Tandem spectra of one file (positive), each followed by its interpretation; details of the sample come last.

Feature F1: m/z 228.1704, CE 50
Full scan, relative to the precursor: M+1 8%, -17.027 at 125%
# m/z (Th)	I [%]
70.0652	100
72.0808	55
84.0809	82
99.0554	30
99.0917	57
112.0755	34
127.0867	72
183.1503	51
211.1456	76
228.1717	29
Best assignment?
Composition C11H22N3O2+; not identified further. (p = 0.97). Elutes at 1197 s.
Peaks:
  70.0652 C4H8N+ (loss of C7H14N2O2)
  72.0808 C4H10N+ (loss of C7H12N2O2)
  84.0809 C5H10N+ (loss of C6H12N2O2)
  99.0554 C4H7N2O+ (loss of C7H15NO)
  99.0917 C5H11N2+ (loss of C6H11NO2)
  112.0755 C6H10NO+ (loss of C5H12N2O)
  127.0867 C6H11N2O+ (loss of C5H11NO)
  228.1717 C11H22N3O2+ precursor

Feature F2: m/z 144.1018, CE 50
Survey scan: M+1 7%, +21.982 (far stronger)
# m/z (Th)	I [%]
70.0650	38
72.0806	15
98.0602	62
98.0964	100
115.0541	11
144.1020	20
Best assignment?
Composition C7H14NO2+; not identified further. Likely class: Carboxylic acids and derivatives. (p = 1.00). Elutes at 1197 s.
Peaks:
  70.0650 C4H8N+ (loss of C3H6O2)
  72.0806 C4H10N+ (loss of C3H4O2)
  98.0602 C5H8NO+ (loss of C2H6O)
  98.0964 C6H12N+ (loss of CH2O2)
  144.1020 C7H14NO2+ precursor

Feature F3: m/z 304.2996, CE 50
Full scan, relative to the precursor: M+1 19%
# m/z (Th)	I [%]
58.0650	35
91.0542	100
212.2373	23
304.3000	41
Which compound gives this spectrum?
Composition C21H38N+; not identified further. Likely class: Benzene and substituted derivatives. (p = 1.00). Elutes at 1197 s.
Peaks:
  58.0650 C3H8N+
  91.0542 C7H7+
  212.2373 C14H30N+ (loss of C7H8)
  304.3000 C21H38N+ precursor

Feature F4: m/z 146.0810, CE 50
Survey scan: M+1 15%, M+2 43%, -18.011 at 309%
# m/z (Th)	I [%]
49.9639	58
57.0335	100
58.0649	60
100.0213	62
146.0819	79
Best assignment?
Composition C6H12NO3+; not identified further. (p = 0.95). Elutes at 1198 s.
Peaks:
  57.0335 C3H5O+ (loss of C3H7NO2)
  58.0649 C3H8N+ (loss of C3H4O3)
  146.0819 C6H12NO3+ precursor

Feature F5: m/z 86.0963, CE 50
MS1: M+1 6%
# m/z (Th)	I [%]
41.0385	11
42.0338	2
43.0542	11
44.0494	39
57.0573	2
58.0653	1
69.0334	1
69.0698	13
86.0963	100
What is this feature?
Composition C5H12N+; not identified further. May be an in-source fragment. (p = 1.00). Elutes at 1198 s.
Peaks:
  41.0385 C3H5+ (loss of C2H7N)
  42.0338 C2H4N+ (loss of C3H8)
  43.0542 C3H7+ (loss of C2H5N)
  44.0494 C2H6N+ (loss of C3H6)
  69.0698 C5H9+ (loss of NH3)
  86.0963 C5H12N+ precursor

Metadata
Species: Escherichia coli
Acquired on: Thermo Orbitrap Exploris 240
Sample metadata: material: culture supernatant; dose: 4x MIC; time: 2 h; strain: clinical isolate
Data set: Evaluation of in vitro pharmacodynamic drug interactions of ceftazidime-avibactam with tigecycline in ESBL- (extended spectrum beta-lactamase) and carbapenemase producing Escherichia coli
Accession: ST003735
